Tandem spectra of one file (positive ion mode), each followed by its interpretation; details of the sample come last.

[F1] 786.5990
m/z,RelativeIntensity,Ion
184.0730,1.00,C5H15NO4P+
86.0969,0.28,C5H12N+
124.9998,0.22,C2H6O4P+
185.0764,0.08,
60.0816,0.06,C3H10N+
98.9845,0.04,H4O4P+
71.0736,0.03,
Identity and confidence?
The ion is C44H85NO8P+. Likely class: Glycerophospholipids. RT = 11.3 min Energy setting: 40.

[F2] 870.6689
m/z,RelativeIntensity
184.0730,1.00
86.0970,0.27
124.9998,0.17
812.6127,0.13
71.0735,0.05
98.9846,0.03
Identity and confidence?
No confident match or formula. RT = 10.5 min Energy setting: 40.

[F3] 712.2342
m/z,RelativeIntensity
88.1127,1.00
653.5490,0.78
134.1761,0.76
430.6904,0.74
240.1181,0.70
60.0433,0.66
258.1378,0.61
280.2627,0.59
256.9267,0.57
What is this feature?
Unassigned. RT = 11.3 min Energy setting: 40.

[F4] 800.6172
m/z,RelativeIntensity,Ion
184.0730,1.00,C5H15NO4P+
86.0970,0.29,C5H12N+
124.9998,0.20,C2H6O4P+
60.0816,0.06,C3H10N+
98.9845,0.04,
71.0736,0.04,
Which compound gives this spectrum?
The ion is C45H87NO8P+. Likely class: Glycerophospholipids. RT = 10.5 min Energy setting: 40.

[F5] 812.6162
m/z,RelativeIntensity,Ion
184.0730,1.00,C5H15NO4P+
86.0969,0.28,C5H12N+
124.9998,0.21,C2H6O4P+
60.0816,0.05,C3H10N+
98.9845,0.04,
71.0736,0.03,
What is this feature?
Fragments are those of a phosphatidylcholine. Mass fits PC 38:3, C46H86NO8P, as [M+H]+. RT = 11.2 min Energy setting: 40.

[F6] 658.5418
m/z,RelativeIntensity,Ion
313.2729,1.00,C19H37O3+
57.0708,0.27,C4H9+
67.0550,0.23,C5H7+
91.0547,0.21,C7H7+
81.0705,0.19,C6H9+
95.0860,0.17,C7H11+
385.2726,0.15,C25H37O3+
79.0548,0.15,C6H7+
71.0862,0.13,C5H11+
117.0701,0.10,C9H9+
What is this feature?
Likely formula C41H68O5 ([M+NH4]+, ion C41H72NO5+). Likely class: Glycerolipids. RT = 10.7 min Energy setting: 40.

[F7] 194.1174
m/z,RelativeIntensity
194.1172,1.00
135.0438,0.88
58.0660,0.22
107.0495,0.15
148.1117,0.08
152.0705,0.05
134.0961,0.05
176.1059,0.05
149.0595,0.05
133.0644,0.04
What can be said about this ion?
Unknown. RT = 10.7 min Energy setting: 40.

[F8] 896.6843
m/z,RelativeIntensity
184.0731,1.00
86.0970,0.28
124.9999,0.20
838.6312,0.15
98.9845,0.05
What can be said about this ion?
Unassigned. RT = 11.2 min Energy setting: 40.

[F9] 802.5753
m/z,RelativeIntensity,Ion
385.2728,1.00,
184.0730,0.42,C5H15NO4P+
91.0547,0.31,C7H7+
418.3068,0.29,C26H42O4+•
67.0550,0.28,C5H7+
79.0549,0.25,C6H7+
81.0705,0.18,C6H9+
93.0703,0.18,C7H9+
105.0703,0.15,C8H9+
95.0859,0.13,C7H11+
What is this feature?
The ion is C47H81NO7P+. Likely class: Glycerophospholipids. RT = 10.5 min Energy setting: 40.

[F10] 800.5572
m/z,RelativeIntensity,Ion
184.0730,1.00,
86.0969,0.29,C5H12N+
124.9998,0.20,
60.0816,0.06,C3H10N+
71.0736,0.04,
98.9845,0.04,
Identity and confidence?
The ion is C45H80NNaO7P+. This ion alone may not settle the call. RT = 11.2 min Energy setting: 40.

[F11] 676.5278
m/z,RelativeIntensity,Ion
313.2729,1.00,C19H37O3+
88.1126,0.30,C5H14N+
364.2592,0.28,
57.0708,0.21,C4H9+
71.0861,0.13,C5H11+
95.0857,0.13,C7H11+
81.0702,0.10,C6H9+
67.0549,0.10,C5H7+
266.2822,0.09,
85.1015,0.06,C6H13+
What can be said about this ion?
Likely formula C37H74NO7P ([M+H]+, ion C37H75NO7P+). Likely class: Glycerophospholipids. RT = 10.6 min Energy setting: 40.

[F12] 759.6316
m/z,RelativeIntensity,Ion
184.0729,1.00,C5H15NO4P+
86.0969,0.28,C5H12N+
124.9998,0.22,C2H6O4P+
60.0816,0.06,C3H10N+
98.9845,0.04,H4O4P+
71.0736,0.04,
Annotation?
Lipid SM 38:1;O2 (C43H87N2O6P, [M+H]+); chains and positions are not fixed. RT = 11.3 min Energy setting: 40.

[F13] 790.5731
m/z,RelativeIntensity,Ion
184.0729,1.00,C5H15NO4P+
86.0969,0.32,C5H12N+
385.2725,0.27,C18H42O6P+
124.9999,0.24,C2H6O4P+
79.0548,0.09,C6H7+
406.3073,0.09,C21H45NO4P+
60.0815,0.08,C3H10N+
91.0545,0.08,C7H7+
185.0766,0.07,
67.0549,0.07,C5H7+
What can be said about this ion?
[M+H]+ of PC O-38:7, C46H80NO7P (rule-based lipid annotation). Sum composition; the individual chains are not resolved. RT = 11.2 min Energy setting: 40.

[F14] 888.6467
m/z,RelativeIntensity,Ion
184.0731,1.00,C5H15NO4P+
86.0969,0.30,C5H12N+
124.9998,0.23,C2H6O4P+
98.9846,0.05,H4O4P+
888.6394,0.04,
71.0735,0.04,
Annotation?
Lipid: PC 44:7 (C52H90NO8P, [M+H]+). RT = 11.1 min Energy setting: 40.

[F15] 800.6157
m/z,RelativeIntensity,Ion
184.0728,1.00,C5H15NO4P+
86.0969,0.30,C5H12N+
124.9997,0.20,C2H6O4P+
60.0815,0.06,C3H10N+
98.9844,0.04,
71.0736,0.03,
What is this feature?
The ion is C45H87NO8P+. Likely class: Glycerophospholipids. RT = 11.0 min Energy setting: 40.

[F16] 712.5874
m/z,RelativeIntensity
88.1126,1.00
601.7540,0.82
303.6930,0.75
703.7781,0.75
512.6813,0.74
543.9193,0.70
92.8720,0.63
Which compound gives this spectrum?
Unknown. RT = 10.8 min Energy setting: 40.

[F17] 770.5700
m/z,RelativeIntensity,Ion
184.0730,1.00,C5H15NO4P+
629.5493,0.80,C41H73O4+
86.0969,0.27,C5H12N+
124.9998,0.19,C2H6O4P+
67.0550,0.18,C5H7+
81.0704,0.17,C6H9+
95.0859,0.14,C7H11+
93.0703,0.13,C7H9+
79.0548,0.13,C6H7+
57.0708,0.12,C4H9+
Annotation?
The ion is C43H81NO8P+. RT = 11.1 min Energy setting: 40.

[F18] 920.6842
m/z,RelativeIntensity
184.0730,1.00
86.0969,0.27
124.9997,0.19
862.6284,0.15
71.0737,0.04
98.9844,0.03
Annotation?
Not annotated. RT = 11.2 min Energy setting: 40.

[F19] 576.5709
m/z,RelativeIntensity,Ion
576.5707,1.00,precursor
558.5591,0.84,
336.3255,0.49,C22H42NO+
81.0705,0.48,C6H9+
79.0548,0.40,C6H7+
264.2683,0.38,C18H34N+
67.0549,0.32,C5H7+
55.0551,0.29,C4H7+
95.0861,0.26,C7H11+
69.0706,0.21,C5H9+
What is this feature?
ceramide; Cer 18:1;O2/20:0; C38H75NO3; [M+H-H2O]+. RT = 11.3 min Energy setting: 40.

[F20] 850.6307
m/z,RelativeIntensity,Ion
184.0730,1.00,C5H15NO4P+
86.0969,0.29,C5H12N+
124.9998,0.20,C2H6O4P+
60.0816,0.05,C3H10N+
98.9845,0.04,H4O4P+
71.0736,0.04,
850.6322,0.03,precursor
Best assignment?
The ion is C49H89NO8P+. Likely class: Glycerophospholipids. RT = 10.6 min Energy setting: 40.

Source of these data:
Species: Mus musculus
Acquired on: Thermo Q Exactive Plus Orbitrap
Sample metadata: treatment: sham surgery (control); method: positive ion mode, reversed phase C18; time: 3 days post-surgery; genotype: Fgf21 floxed control (wild type); material: heart; chromatography: Reversed phase; ACQUITY UPLC CSH C18 (100 x 2.1mm,1.7um)
Project: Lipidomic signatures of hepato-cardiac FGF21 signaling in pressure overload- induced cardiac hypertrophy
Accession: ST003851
